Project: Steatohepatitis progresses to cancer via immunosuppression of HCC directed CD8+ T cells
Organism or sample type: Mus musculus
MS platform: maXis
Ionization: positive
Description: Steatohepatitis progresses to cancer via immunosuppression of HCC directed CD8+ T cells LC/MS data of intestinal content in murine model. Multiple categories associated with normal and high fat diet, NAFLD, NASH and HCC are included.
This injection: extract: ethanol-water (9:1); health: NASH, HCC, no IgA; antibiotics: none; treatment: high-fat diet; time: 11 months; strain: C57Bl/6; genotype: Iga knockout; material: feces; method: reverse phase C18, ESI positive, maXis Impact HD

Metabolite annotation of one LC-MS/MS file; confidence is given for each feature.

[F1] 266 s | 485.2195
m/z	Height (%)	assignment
173.088	10
185.132	15	C14H17+
209.131	33	C16H17+
351.233	9	C21H35O2S+
369.243	100	C21H37O3S+
370.242	19
387.255	33	C24H35O4+
388.254	25
483.253	11
485.215	12	C24H37O8S+ (precursor)
Call: The ion is C24H37O8S+. Likely class: Steroids and steroid derivatives.

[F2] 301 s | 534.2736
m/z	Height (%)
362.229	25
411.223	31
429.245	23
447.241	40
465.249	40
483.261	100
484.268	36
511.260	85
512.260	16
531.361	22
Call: No annotation.

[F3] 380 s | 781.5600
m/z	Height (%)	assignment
215.177	7
309.258	28	C23H33+
310.261	7
337.252	11	C24H33O+
355.263	41	C24H35O2+
356.266	9
373.274	55	C24H37O3+
374.278	16
391.284	100	C24H39O4+
392.286	22
Call: The ion is C48H77O8+. Likely class: Steroids and steroid derivatives.

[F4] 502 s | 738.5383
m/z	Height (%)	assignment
126.020	12
184.071	100
185.073	15
462.263	25	C22H41NO7P+
480.278	53
481.282	16
498.290	23
734.569	16
735.575	34
736.578	12
Call: ether phosphatidylcholine; PC O-34:5; C42H76NO7P; [M+H]+.

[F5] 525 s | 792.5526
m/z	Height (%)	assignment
124.997	8
184.074	100	C5H15NO4P+
185.077	11
310.304	8
651.538	81	C43H71O4+
652.532	35
653.545	14
789.613	12
790.553	11
792.556	46	C45H79NO8P+ (precursor)
Call: The ion is C45H79NO8P+. Likely class: Glycerophospholipids.

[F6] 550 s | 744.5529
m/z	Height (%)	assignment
124.996	5
184.073	100	C5H15NO4P+
211.140	3
343.186	4	C14H32O7P+
563.873	3
601.520	8	C39H69O4+
602.513	5	C38H68NO4+
651.512	3
742.505	6
744.554	21
Call: The ion is C41H79NO8P+. Likely class: Glycerophospholipids.

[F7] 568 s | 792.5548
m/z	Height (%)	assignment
184.071	95
185.076	13
538.516	20	C34H68NO3+
651.536	100	C43H71O4+
652.542	52	C39H75NO4P+
653.527	9	C39H74O5P+
654.564	8
782.557	7
790.572	15
792.557	83	C45H79NO8P+ (precursor)
Call: The ion is C45H79NO8P+. Likely class: Glycerophospholipids.

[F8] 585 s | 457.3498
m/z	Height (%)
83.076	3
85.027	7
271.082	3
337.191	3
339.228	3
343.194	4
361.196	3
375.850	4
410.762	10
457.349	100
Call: No annotation.

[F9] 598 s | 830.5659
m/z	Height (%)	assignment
86.093	17
146.980	39
184.072	61
645.489	8
647.500	31
648.499	17
771.490	31	C43H73NaO8P+
772.500	14	C43H74NaO8P+•
828.560	9
830.568	100	C46H82NNaO8P+ (precursor)
Call: The ion is C46H82NNaO8P+. Likely class: Glycerophospholipids.

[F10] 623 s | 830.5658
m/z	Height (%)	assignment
86.094	5
146.980	30
184.071	24
647.503	32
648.507	13
649.506	8
771.495	29	C43H73NaO8P+
772.495	14
828.555	7
830.568	100	C46H82NNaO8P+ (precursor)
Call: [M+Na]+ of PC 38:5, C46H82NO8P.

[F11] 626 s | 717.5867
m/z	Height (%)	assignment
86.093	2
124.998	6	C4HN2O3+
184.072	100	C5H15NO4P+
185.076	5
186.078	3
575.499	2
717.588	30	C40H82N2O6P+ (precursor)
Call: Level 3: SM 35:1;O2 | C40H81N2O6P | [M+H]+.

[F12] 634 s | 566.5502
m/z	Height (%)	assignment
264.270	4	C18H34N+
270.281	3
282.278	25	C18H36NO+
283.281	4
300.289	43	C18H38NO2+
301.291	7
310.309	5	C20H40NO+
311.312	3
343.193	4
566.548	100	C36H72NO3+ (precursor)
Call: The ion is C36H72NO3+.

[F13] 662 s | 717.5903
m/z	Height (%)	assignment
86.094	3
124.994	3
184.072	100	C5H15NO4P+
185.075	10
577.525	7
714.463	4
714.584	3
715.457	3
715.527	4
717.590	41	C40H82N2O6P+ (precursor)
Call: Level 3: SM 35:1;O2 | C40H81N2O6P | [M+H]+. Only the total of carbons and double bonds is known.

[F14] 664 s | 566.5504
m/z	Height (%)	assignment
252.265	4
264.268	4	C18H34N+
270.280	3	C17H36NO+
282.277	33	C18H36NO+
283.280	7
300.289	41	C18H38NO2+
301.292	11
310.311	5	C20H40NO+
548.542	7	C36H70NO2+
566.549	100	C36H72NO3+ (precursor)
Call: The ion is C36H72NO3+.

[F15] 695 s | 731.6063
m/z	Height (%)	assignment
124.998	4
184.073	100	C5H15NO4P+
185.076	5
731.607	22	C41H84N2O6P+ (precursor)
Call: The ion is C41H84N2O6P+. Likely class: Sphingolipids.

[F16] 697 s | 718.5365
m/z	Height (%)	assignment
124.999	8	C2H6O4P+
132.100	6
184.073	100	C5H15NO4P+
308.293	11	C20H38NO+
577.519	96	C37H69O4+
578.521	25
579.526	11
580.528	7	C36H70NO4+
716.570	9
718.544	35	C39H77NO8P+ (precursor)
Call: The ion is C39H77NO8P+. Likely class: Glycerophospholipids.

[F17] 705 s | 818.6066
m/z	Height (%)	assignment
86.093	2
124.998	3
184.072	100	C5H15NO4P+
185.075	7
186.078	2
814.562	2
814.687	3
815.574	4
815.700	3
818.607	25	C48H85NO7P+ (precursor)
Call: ether phosphatidylcholine; PC O-40:7; C48H84NO7P; [M+H]+.

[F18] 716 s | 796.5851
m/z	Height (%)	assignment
124.998	3
184.072	100	C5H15NO4P+
185.074	5
653.553	6	C43H73O4+
792.587	6
793.594	10
794.598	6
796.586	19	C45H83NO8P+ (precursor)
Call: The ion is C45H83NO8P+. Likely class: Glycerophospholipids.

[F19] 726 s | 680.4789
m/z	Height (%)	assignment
383.143	31	C22H24O4P+
439.199	30
495.266	42	C30H40O4P+
496.269	22
551.326	35	C34H48O4P+
607.385	35
608.388	18
663.455	100	C42H64O4P+
664.453	37	C41H63NO4P+
665.454	13
Call: The ion is C42H67NO4P+. Likely class: Organic phosphoric acids and derivatives.

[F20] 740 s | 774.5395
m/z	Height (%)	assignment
124.997	6
184.072	100
185.074	9
389.304	13
637.554	6	C41H74NaO3+
731.505	9
770.589	9
771.610	6
772.587	32
774.543	25	C43H78NNaO7P+ (precursor)
Call: The ion is C43H78NNaO7P+. Likely class: Glycerophospholipids. This ion alone may not settle the call.

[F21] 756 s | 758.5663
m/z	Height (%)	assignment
124.997	4
146.980	11
184.072	100	C9H12O4+•
185.076	6
573.482	7
614.556	7
754.572	6
755.569	8
756.550	25
758.565	20	C42H81NO8P+ (precursor)
Call: The ion is C42H81NO8P+. Likely class: Glycerophospholipids.

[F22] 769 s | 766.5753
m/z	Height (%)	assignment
124.997	5
184.072	100	C5H15NO4P+
185.076	13
186.076	6
627.535	5	C41H71O4+
629.549	6	C41H73O4+
707.499	6	C41H72O7P+
762.601	13
763.594	10
766.578	18	C44H81NO7P+ (precursor)
Call: The ion is C44H81NO7P+. Likely class: Glycerophospholipids.

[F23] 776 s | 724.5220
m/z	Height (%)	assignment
164.008	33	C2H8NNaO4P+
184.073	54
185.079	17
265.255	18
339.289	69
390.278	22
681.482	59	C37H71NaO7P+
682.483	27
685.433	35
724.523	100	C39H76NNaO7P+ (precursor)
Call: The ion is C39H76NNaO7P+. Likely class: Glycerophospholipids. This ion alone may not settle the call.

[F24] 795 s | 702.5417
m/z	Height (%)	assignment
184.073	15	C5H15NO4P+
308.297	10
313.274	23	C19H37O3+
339.289	100	C21H39O3+
340.298	16	C24H38N+
364.259	28	C18H39NO4P+
365.265	12
462.293	10
561.523	15	C37H69O3+
702.548	74	C39H77NO7P+ (precursor)
Call: The ion is C39H77NO7P+. Likely class: Glycerophospholipids.

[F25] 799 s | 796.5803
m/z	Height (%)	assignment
125.000	10	C2H6O4P+
184.072	100	C5H15NO4P+
655.566	97	C43H75O4+
656.576	37	C39H79NO4P+
657.565	10
793.498	10
793.606	11
794.499	10
794.589	23
796.586	49	C45H83NO8P+ (precursor)
Call: The ion is C45H83NO8P+. Likely class: Glycerophospholipids.

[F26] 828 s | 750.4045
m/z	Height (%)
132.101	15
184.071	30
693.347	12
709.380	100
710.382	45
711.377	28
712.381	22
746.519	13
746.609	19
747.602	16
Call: Not annotated.

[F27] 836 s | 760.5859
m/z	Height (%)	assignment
101.067	3
124.995	2
146.982	2
184.072	100	C9H12O4+•
185.074	6
757.560	10
758.551	3
760.587	43	C42H83NO8P+ (precursor)
Call: The ion is C42H83NO8P+. Likely class: Glycerophospholipids.

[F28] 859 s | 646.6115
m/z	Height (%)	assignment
252.269	6	C17H34N+
262.253	15	C18H32N+
264.269	80	C18H34N+
265.271	11
282.277	19	C18H36NO+
628.600	100	C42H78NO2+
629.604	42
630.618	10
643.522	6
643.565	6
Call: Fragments are those of a ceramide. Mass fits Cer 18:1;O2/24:2, C42H79NO3, as [M+H]+.
